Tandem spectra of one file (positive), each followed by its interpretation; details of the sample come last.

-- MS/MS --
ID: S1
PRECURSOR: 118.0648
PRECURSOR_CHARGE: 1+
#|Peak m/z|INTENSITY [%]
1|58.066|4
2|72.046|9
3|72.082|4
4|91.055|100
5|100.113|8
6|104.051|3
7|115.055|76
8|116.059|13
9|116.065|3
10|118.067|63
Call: Composition C8H8N+; not identified further. (p = 1.00). It comes off at 186 s.
Assigned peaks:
  91.055: C7H7+ (loss of HCN)
  118.067: C8H8N+ (precursor)

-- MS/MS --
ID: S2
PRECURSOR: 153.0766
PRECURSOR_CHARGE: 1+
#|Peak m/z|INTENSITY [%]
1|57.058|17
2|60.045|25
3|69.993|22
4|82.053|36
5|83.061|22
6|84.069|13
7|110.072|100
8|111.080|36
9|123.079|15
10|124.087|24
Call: Composition C6H9N4O+; not identified further. This ion alone may not settle the call. (p = 0.91). It comes off at 745 s.
Assigned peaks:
  60.045: C2H6NO+ (loss of C4H3N3)
  83.061: C4H7N2+ (loss of C2H2N2O)
  110.072: C5H8N3+ (loss of HNCO)

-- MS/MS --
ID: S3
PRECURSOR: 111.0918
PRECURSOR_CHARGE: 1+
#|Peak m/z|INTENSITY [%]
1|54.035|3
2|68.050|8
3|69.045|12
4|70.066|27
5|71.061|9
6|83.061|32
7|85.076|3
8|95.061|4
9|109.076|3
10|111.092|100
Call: Composition C6H11N2+; not identified further. (p = 1.00). It comes off at 720 s.
Assigned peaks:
  54.035: C3H4N+ (loss of C3H7N)
  68.050: C4H6N+ (loss of C2H5N)
  69.045: C3H5N2+ (loss of C3H6)
  70.066: C4H8N+ (loss of C2H3N)
  71.061: C3H7N2+ (loss of C3H4)
  83.061: C4H7N2+ (loss of C2H4)
  85.076: C4H9N2+ (loss of C2H2)
  95.061: C5H7N2+ (loss of CH4)
  111.092: C6H11N2+ (precursor)

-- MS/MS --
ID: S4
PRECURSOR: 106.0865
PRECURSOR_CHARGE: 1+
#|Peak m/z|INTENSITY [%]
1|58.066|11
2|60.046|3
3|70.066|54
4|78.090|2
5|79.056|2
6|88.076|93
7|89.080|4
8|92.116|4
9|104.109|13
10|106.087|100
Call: C4H11NO2, seen as [M+H]+; assigned to Diethanolamine, OCCNCCO. Likely class: Organonitrogen compounds. (p = 0.90). It comes off at 47 s.
Structure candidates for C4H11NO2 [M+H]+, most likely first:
  Diethanolamine, OCCNCCO, p=90%
  none of these, p=10%
Assigned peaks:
  58.066: C3H8N+ (loss of CH4O2)
  70.066: C4H8N+ (loss of 2 H2O)
  88.076: C4H10NO+ (loss of H2O)
  106.087: C4H12NO2+ (precursor)

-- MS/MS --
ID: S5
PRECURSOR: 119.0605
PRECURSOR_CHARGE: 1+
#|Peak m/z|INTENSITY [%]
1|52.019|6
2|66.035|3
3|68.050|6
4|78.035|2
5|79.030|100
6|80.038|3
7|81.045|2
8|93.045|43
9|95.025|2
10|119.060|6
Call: Best ion formula, uncertain: C7H7N2+. (p = 0.81). It comes off at 741 s.
Assigned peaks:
  52.019: C3H2N+ (loss of C4H5N)
  79.030: C4H3N2+ (loss of C3H4)
  93.045: C5H5N2+ (loss of C2H2)
  119.060: C7H7N2+ (precursor)

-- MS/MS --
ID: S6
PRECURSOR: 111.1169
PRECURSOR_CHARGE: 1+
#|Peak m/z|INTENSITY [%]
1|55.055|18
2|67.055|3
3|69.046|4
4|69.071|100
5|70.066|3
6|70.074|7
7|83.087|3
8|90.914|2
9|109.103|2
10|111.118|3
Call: Composition C8H15+; not identified further. (p = 1.00). It comes off at 200 s.
Assigned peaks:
  55.055: C4H7+ (loss of C4H8)
  69.071: C5H9+ (loss of C3H6)
  111.118: C8H15+ (precursor)

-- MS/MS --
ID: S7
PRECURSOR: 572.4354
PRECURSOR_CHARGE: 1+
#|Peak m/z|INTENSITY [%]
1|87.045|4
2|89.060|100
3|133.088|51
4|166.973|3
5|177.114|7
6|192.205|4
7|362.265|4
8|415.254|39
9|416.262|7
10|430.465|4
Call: Likely formula C28H58O10 ([M+NH4]+, ion C28H62NO10+). Likely class: Organooxygen compounds. (p = 0.96). It comes off at 719 s.
Structure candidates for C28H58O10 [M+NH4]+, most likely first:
  CCCCCCCCCCOCCOCCOCCOCCOCCOCCOCCOCCOCCO, p=13%
  CCCCCCC(CCC)OCCOCCOCCOCCOCCOCCOCCOCCOCCO, p=5%
  CCCCCCCCC(C)OCCOCCOCCOCCOCCOCCOCCOCCOCCO (in silico), p=4%
  none of these, p=78%
Assigned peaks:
  89.060: C4H9O2+
  133.088: C6H13O3+
  177.114: C8H17O4+
  415.254: C18H39O10+

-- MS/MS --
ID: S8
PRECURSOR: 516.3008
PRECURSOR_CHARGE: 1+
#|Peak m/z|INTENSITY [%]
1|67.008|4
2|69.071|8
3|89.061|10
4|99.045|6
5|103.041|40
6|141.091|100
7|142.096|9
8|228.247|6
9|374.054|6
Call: Likely formula C22H42O12 ([M+NH4]+, ion C22H46NO12+). (p = 0.91). It comes off at 382 s.
Assigned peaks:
  69.071: C5H9+
  89.061: C4H9O2+
  99.045: C5H7O2+
  103.041: C4H7O3+
  141.091: C8H13O2+

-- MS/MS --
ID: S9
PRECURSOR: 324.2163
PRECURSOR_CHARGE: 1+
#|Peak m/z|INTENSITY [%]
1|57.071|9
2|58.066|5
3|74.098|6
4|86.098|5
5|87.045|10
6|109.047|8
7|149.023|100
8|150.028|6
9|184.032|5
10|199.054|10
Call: Likely formula C18H26O4 ([M+NH4]+, ion C18H30NO4+). Likely class: Benzene and substituted derivatives. (p = 0.92). It comes off at 29 s.
Assigned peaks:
  57.071: C4H9+
  87.045: C4H7O2+
  149.023: C8H5O3+

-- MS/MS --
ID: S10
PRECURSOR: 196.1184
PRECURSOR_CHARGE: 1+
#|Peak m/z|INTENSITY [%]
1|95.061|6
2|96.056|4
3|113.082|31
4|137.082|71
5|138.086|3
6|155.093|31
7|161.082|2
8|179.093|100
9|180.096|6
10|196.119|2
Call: Composition C8H14N5O+; not identified further. (p = 0.98). It comes off at 732 s.
Assigned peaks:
  95.061: C5H7N2+
  96.056: C4H6N3+
  113.082: C4H9N4+ (loss of C4H5NO)
  137.082: C6H9N4+ (loss of C2H5NO)
  155.093: C6H11N4O+ (loss of C2H3N)
  179.093: C8H11N4O+ (loss of NH3)
  196.119: C8H14N5O+ (precursor)

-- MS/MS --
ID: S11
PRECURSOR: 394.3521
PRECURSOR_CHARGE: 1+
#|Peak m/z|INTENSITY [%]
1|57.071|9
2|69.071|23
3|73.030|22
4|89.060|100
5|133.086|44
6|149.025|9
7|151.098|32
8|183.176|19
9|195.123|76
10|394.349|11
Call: Likely formula C21H44O5 ([M+NH4]+, ion C21H48NO5+). Likely class: Organooxygen compounds. (p = 0.94). It comes off at 700 s.
Structure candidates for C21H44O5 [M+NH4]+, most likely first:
  2-[2-[2-(2-tridecoxyethoxy)ethoxy]ethoxy]ethanol, CCCCCCCCCCCCCOCCOCCOCCOCCO, p=13%
  2-[2-[2-(2-tridecan-7-yloxyethoxy)ethoxy]ethoxy]ethanol, CCCCCCC(CCCCCC)OCCOCCOCCOCCO, p=6%
  CCCCCCCCCCCC(C)OCCOCCOCCOCCO (in silico), p=4%
  none of these, p=77%
Assigned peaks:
  57.071: C4H9+
  69.071: C5H9+
  73.030: C3H5O2+
  151.098: C6H15O4+
  183.176: C12H23O+
  195.123: C8H19O5+

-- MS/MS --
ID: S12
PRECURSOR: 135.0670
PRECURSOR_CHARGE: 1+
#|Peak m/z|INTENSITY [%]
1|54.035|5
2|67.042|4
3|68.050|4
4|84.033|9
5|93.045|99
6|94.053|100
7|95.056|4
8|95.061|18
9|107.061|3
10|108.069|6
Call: Likely formula C6H6N4 ([M+H]+, ion C6H7N4+). (p = 0.86). It comes off at 741 s.
Assigned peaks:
  54.035: C3H4N+ (loss of C3H3N3)
  93.045: C5H5N2+ (loss of CH2N2)
  95.061: C5H7N2+ (loss of CN2)

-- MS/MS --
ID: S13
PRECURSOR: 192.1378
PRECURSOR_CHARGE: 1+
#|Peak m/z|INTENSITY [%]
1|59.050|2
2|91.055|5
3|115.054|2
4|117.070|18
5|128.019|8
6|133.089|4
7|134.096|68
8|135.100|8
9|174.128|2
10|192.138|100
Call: Likely formula C12H17NO ([M+H]+, ion C12H18NO+). (p = 0.95). It comes off at 161 s.
Structure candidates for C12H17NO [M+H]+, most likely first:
  3,5-dimethyl-2-phenylmorpholine, CC1COC(c2ccccc2)C(C)N1, p=29%
  2-Phenyl-3,6-dimethylmorpholine, CC1CNC(C)C(c2ccccc2)O1, p=5%
  none of these, p=66%
Assigned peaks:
  91.055: C7H7+
  117.070: C9H9+ (loss of C3H9NO)
  134.096: C9H12N+ (loss of C3H6O)
  192.138: C12H18NO+ (precursor)

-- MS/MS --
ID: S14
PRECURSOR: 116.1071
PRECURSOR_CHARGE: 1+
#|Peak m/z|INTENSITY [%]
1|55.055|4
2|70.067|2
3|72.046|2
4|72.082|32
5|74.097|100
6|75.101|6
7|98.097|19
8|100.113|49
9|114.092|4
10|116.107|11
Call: Composition C6H14NO+; not identified further. (p = 1.00). It comes off at 701 s.
Assigned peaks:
  72.082: C4H10N+ (loss of C2H4O)
  74.097: C4H12N+ (loss of C2H2O)
  98.097: C6H12N+ (loss of H2O)
  116.107: C6H14NO+ (precursor)

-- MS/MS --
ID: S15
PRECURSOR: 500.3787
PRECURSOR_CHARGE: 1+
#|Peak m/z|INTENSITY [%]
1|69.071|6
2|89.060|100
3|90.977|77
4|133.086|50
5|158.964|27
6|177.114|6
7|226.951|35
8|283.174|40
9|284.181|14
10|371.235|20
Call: Likely formula C24H50O9 ([M+NH4]+, ion C24H54NO9+). Likely class: Organooxygen compounds. (p = 0.96). It comes off at 694 s.
Assigned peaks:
  69.071: C5H9+
  89.060: C4H9O2+
  133.086: C6H13O3+
  177.114: C8H17O4+
  283.174: C12H27O7+

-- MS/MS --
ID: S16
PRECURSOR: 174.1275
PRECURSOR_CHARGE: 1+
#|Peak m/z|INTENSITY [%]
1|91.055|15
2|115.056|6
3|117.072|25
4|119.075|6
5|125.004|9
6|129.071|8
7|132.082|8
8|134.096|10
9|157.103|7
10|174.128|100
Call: Likely formula C12H15N ([M+H]+, ion C12H16N+). (p = 0.86). It comes off at 184 s.
Assigned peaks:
  91.055: C7H7+ (loss of C5H9N)
  115.056: C9H7+ (loss of C3H9N)
  117.072: C9H9+ (loss of C3H7N)
  129.071: C10H9+ (loss of C2H7N)
  132.082: C9H10N+ (loss of C3H6)
  134.096: C9H12N+ (loss of C3H4)
  174.128: C12H16N+ (precursor)

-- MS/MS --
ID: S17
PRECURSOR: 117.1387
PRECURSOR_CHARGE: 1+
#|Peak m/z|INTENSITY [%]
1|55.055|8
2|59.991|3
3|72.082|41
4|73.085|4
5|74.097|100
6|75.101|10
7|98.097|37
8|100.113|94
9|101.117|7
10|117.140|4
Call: Likely formula C6H16N2 ([M+H]+, ion C6H17N2+). Likely class: Organonitrogen compounds. (p = 0.95). It comes off at 705 s.
Structure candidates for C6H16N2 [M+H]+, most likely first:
  N',N'-diethylethane-1,2-diamine, CCN(CC)CCN, p=13%
  none of these, p=87%
Assigned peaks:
  55.055: C4H7+ (loss of C2H10N2)
  72.082: C4H10N+ (loss of C2H7N)
  74.097: C4H12N+ (loss of C2H5N)
  100.113: C6H14N+ (loss of NH3)
  117.140: C6H17N2+ (precursor)

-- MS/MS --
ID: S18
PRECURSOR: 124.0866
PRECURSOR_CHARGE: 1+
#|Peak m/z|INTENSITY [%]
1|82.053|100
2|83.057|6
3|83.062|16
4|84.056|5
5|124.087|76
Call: Composition C6H10N3+; not identified further. (p = 0.99). It comes off at 729 s.
Assigned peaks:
  83.062: C4H7N2+ (loss of C2H3N)
  124.087: C6H10N3+ (precursor)

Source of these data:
Organism listed for the study: Law enforcement seizures, Powder
Preparation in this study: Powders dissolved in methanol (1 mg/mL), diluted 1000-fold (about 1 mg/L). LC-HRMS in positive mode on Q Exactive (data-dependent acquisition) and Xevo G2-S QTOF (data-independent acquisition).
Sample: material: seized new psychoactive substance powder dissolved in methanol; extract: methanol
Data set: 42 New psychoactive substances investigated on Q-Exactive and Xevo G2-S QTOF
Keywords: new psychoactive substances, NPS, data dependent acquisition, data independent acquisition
